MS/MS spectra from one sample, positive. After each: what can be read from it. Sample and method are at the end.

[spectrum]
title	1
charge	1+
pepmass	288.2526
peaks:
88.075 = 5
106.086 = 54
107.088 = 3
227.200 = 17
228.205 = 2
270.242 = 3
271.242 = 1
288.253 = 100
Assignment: Lauryl diethanolamide, CCCCCCCCCCCC(=O)N(CCO)CCO or a close isomer (C16H33NO3, [M+H]+). Elutes at 313 s.
Assigned peaks: 288.253 precursor | 270.242 C16H32NO2+ (H2O lost) | 227.200 C14H27O2+ (C2H7NO lost) | 106.086 C4H12NO2+ | 88.075 C4H10NO+
Chance of each structure for C16H33NO3 [M+H]+: Lauryl diethanolamide, CCCCCCCCCCCC(=O)N(CCO)CCO, p=0.16 | something else, p=0.84

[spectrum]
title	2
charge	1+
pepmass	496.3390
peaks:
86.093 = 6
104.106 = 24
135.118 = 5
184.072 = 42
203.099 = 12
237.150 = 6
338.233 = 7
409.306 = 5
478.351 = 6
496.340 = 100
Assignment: Lipid: LPC 16:0 (C24H50NO7P, [M+H]+). Elutes at 352 s.
Assigned peaks: 496.340 precursor | 409.306 C21H46O5P+ (C3H5NO2 lost) | 184.072 C5H15NO4P+ | 104.106 C5H14NO+

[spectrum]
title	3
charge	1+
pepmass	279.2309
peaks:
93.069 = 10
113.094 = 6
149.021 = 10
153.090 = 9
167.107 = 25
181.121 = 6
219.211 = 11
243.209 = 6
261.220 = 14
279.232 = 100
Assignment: The ion is C18H31O2+. Elutes at 381 s.
Assigned peaks: 279.232 precursor | 261.220 C18H29O+ (H2O lost) | 243.209 C18H27+ (2 H2O lost) | 219.211 C16H27+ (C2H4O2 lost) | 181.121 C11H17O2+ (C7H14 lost) | 167.107 C10H15O2+ | 153.090 C9H13O2+ | 93.069 C7H9+

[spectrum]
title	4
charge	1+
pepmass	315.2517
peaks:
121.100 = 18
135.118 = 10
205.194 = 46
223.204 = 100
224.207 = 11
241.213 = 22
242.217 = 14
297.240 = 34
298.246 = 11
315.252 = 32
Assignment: Ion C18H35O4+, likely [M+H]+ of C18H34O4; structure open. Elutes at 388 s.
Assigned peaks: 315.252 precursor | 297.240 C18H33O3+ (H2O lost) | 223.204 C15H27O+ (C3H8O3 lost) | 205.194 C15H25+ | 135.118 C10H15+ | 121.100 C9H13+

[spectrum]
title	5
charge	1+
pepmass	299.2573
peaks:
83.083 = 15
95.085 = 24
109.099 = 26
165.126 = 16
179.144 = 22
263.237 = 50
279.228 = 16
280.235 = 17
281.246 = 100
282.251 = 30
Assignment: The ion is C18H35O3+. Elutes at 391 s.
Assigned peaks: 281.246 C18H33O2+ (H2O lost) | 263.237 C18H31O+ (2 H2O lost) | 95.085 C7H11+
Chance of each structure for C18H34O3 [M+H]+: FA 18:1+1O, CCCCCCCCC1OC1CCCCCCCC(=O)O, p=0.25 | something else, p=0.75

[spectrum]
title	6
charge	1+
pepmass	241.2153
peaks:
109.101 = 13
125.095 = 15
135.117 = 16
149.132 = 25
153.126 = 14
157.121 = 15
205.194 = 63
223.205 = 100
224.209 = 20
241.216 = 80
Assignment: Ion C15H29O2+, likely [M+H]+ of C15H28O2; structure open. Elutes at 411 s.
Assigned peaks: 241.216 precursor | 223.205 C15H27O+ (H2O lost) | 205.194 C15H25+ (2 H2O lost) | 157.121 C9H17O2+ (C6H12 lost) | 125.095 C8H13O+ | 109.101 C8H13+

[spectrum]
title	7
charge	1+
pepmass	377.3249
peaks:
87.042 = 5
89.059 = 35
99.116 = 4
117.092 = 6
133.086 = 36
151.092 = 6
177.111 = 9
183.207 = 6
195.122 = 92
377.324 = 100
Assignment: Ion C21H45O5+, likely [M+H]+ of C21H44O5; structure open. Elutes at 424 s.
Assigned peaks: 377.324 precursor | 195.122 C8H19O5+ | 117.092 C6H13O2+ | 99.116 C7H15+
Chance of each structure for C21H44O5 [M+H]+: 2-[2-[2-(2-tridecoxyethoxy)ethoxy]ethoxy]ethanol, CCCCCCCCCCCCCOCCOCCOCCOCCO, p=0.43 | 2-[2-[2-[2-(11-methyldodecoxy)ethoxy]ethoxy]ethoxy]ethanol, CC(C)CCCCCCCCCCOCCOCCOCCOCCO, p=0.05 | something else, p=0.52

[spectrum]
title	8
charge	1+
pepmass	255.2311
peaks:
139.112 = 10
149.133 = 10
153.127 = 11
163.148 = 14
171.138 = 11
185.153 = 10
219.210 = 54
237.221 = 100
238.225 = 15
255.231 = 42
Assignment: The ion is C16H31O2+. Elutes at 430 s.
Assigned peaks: 255.231 precursor | 237.221 C16H29O+ (H2O lost) | 219.210 C16H27+ (2 H2O lost) | 185.153 C11H21O2+ (C5H10 lost) | 171.138 C10H19O2+ (C6H12 lost) | 153.127 C10H17O+ | 139.112 C9H15O+

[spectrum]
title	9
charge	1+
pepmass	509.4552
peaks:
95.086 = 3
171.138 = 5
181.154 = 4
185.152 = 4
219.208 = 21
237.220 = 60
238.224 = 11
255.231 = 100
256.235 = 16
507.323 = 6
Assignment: The ion is C32H61O4+. This ion alone may not settle the call. Elutes at 435 s.
Assigned peaks: 255.231 C16H31O2+ | 237.220 C16H29O+ | 185.152 C11H21O2+ | 171.138 C10H19O2+

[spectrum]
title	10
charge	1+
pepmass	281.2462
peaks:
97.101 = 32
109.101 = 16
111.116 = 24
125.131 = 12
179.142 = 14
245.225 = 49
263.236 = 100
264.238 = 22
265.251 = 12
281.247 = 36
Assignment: The ion is C18H33O2+. Elutes at 442 s.
Assigned peaks: 281.247 precursor | 263.236 C18H31O+ (H2O lost) | 245.225 C18H29+ (2 H2O lost) | 179.142 C12H19O+ | 111.116 C8H15+ | 109.101 C8H13+ | 97.101 C7H13+

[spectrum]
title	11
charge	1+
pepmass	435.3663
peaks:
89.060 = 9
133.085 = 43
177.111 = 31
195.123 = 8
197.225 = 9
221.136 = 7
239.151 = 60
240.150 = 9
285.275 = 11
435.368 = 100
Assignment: Ion C24H51O6+, likely [M+H]+ of C24H50O6; structure open. Elutes at 444 s.
Assigned peaks: 435.368 precursor | 239.151 C10H23O6+ | 197.225 C14H29+ | 195.123 C8H19O5+
Chance of each structure for C24H50O6 [M+H]+: CCCCCCCCCCCCCCOCCOCCOCCOCCOCCO, p=0.51 | something else, p=0.49

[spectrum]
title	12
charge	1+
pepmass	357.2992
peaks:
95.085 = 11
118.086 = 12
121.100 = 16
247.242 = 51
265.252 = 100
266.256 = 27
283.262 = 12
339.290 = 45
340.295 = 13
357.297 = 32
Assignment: Ion C21H41O4+, likely [M+H]+ of C21H40O4; structure open. Elutes at 445 s.
Assigned peaks: 357.297 precursor | 339.290 C21H39O3+ (H2O lost) | 283.262 C18H35O2+ (C3H6O2 lost) | 265.252 C18H33O+ (C3H8O3 lost) | 247.242 C18H31+ | 121.100 C9H13+ | 95.085 C7H11+

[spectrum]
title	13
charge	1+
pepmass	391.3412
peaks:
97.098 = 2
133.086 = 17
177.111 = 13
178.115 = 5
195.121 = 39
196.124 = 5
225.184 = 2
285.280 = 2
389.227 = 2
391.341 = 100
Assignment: The ion is C22H47O5+. Likely class: Organooxygen compounds. May be an in-source fragment. Elutes at 446 s.
Assigned peaks: 391.341 precursor | 285.280 C18H37O2+ | 195.121 C8H19O5+

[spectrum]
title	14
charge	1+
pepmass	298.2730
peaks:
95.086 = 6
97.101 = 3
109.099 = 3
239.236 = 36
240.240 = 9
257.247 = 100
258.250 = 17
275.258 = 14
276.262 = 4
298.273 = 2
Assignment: The ion is C18H36NO2+. Elutes at 458 s.
Assigned peaks: 298.273 precursor | 257.247 C16H33O2+ (C2H3N lost) | 239.236 C16H31O+ (C2H5NO lost) | 95.086 C7H11+

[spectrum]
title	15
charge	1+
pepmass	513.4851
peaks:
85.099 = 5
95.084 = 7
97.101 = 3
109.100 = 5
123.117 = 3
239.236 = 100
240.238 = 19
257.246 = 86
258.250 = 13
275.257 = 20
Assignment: The ion is C32H65O4+. Elutes at 460 s.
Assigned peaks: 275.257 C16H35O3+ | 257.246 C16H33O2+ | 239.236 C16H31O+ | 109.100 C8H13+ | 95.084 C7H11+

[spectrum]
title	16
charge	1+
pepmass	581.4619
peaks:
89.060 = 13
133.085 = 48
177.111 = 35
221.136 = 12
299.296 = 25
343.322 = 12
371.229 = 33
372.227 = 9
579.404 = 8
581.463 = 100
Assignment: Ion C31H65O9+, likely [M+H]+ of C31H64O9; structure open. Elutes at 460 s.
Assigned peaks: 581.463 precursor | 371.229 C16H35O9+ | 343.322 C21H43O3+ | 299.296 C19H39O2+
Chance of each structure for C31H64O9 [M+H]+: CCCCCCCCCCCCCCCOCCOCCOCCOCCOCCOCCOCCOCCO, p=0.28 | something else, p=0.72

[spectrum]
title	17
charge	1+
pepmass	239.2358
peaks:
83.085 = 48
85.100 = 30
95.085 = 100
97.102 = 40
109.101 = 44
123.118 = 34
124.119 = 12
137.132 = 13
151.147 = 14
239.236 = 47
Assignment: The ion is C16H31O+. Likely class: Fatty Acyls. May be an in-source fragment. Elutes at 461 s.
Assigned peaks: 239.236 precursor | 151.147 C11H19+ (C5H12O lost) | 137.132 C10H17+ | 109.101 C8H13+ | 97.102 C7H13+ | 95.085 C7H11+ | 85.100 C6H13+ | 83.085 C6H11+

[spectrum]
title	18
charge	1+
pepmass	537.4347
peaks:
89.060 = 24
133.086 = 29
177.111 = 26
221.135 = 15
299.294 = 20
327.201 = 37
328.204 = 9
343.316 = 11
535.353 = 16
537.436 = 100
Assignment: Ion C29H61O8+, likely [M+H]+ of C29H60O8; structure open. Elutes at 461 s.
Assigned peaks: 537.436 precursor | 327.201 C14H31O8+ | 299.294 C19H39O2+
Chance of each structure for C29H60O8 [M+H]+: CCCCCCCCCCCCCCCOCCOCCOCCOCCOCCOCCOCCO, p=0.29 | something else, p=0.71

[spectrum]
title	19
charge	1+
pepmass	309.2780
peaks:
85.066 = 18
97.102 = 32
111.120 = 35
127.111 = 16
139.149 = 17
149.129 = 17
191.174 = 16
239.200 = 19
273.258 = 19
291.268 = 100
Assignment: The ion is C20H37O2+. Elutes at 476 s.
Assigned peaks: 291.268 C20H35O+ (H2O lost) | 273.258 C20H33+ (2 H2O lost) | 239.200 C15H27O2+ (C5H10 lost) | 139.149 C10H19+ | 127.111 C8H15O+ | 85.066 C5H9O+

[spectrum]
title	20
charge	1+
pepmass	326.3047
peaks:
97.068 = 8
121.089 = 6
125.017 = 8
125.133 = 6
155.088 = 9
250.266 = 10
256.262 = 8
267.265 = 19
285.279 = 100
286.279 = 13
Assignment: The ion is C20H40NO2+. Elutes at 494 s.
Assigned peaks: 285.279 C18H37O2+ (C2H3N lost) | 256.262 C16H34NO+ (C4H6O lost) | 125.133 C9H17+

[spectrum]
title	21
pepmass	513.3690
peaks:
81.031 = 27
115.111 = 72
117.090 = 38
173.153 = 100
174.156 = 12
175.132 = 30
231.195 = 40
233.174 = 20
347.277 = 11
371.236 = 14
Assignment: No confident match or formula. Elutes at 498 s.

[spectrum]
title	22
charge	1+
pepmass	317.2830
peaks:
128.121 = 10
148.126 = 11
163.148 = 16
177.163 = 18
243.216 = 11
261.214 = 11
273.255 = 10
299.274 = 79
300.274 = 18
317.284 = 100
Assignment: The ion is C22H37O+. Elutes at 500 s.
Assigned peaks: 317.284 precursor | 299.274 C22H35+ (H2O lost) | 273.255 C20H33+ (C2H4O lost) | 177.163 C13H21+ | 163.148 C12H19+
Chance of each structure for C22H36O [M+H]+: 20-Methylpregn-5-en-3beta-ol, CC(C)C1CCC2C3CC=C4CC(O)CCC4(C)C3CCC12C, p=0.10 | CC(=O)CCCC1C2CC=C3CCCCC3(C)C2CCC1(C)C, p=0.08 | CCCC1CC2C(CCC3(C)C(O)CCC23)C2(C)CCCC=C12, p=0.07 | C=C(C)C1CC2C3CCC4CC(O)CCC4(C)C3CCC2(C)C1, p=0.04 | something else, p=0.71

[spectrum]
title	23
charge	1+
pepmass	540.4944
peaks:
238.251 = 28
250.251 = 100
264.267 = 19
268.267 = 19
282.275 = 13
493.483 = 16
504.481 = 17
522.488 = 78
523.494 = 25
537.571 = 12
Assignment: The ion is C33H66NO4+. Elutes at 558 s.
Assigned peaks: 522.488 C33H64NO3+ (H2O lost) | 264.267 C18H34N+ | 250.251 C17H32N+ | 238.251 C16H32N+

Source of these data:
Source: Homo sapiens
Mass spectrometer: maXis
Preparation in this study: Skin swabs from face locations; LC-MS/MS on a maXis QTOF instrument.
Sample: time: day 14, 84 hours after use; material: facial skin swab; treatment: Colgate facial cleanser
Project: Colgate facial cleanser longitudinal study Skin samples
Tags: Facial cleanser, skin, temporal
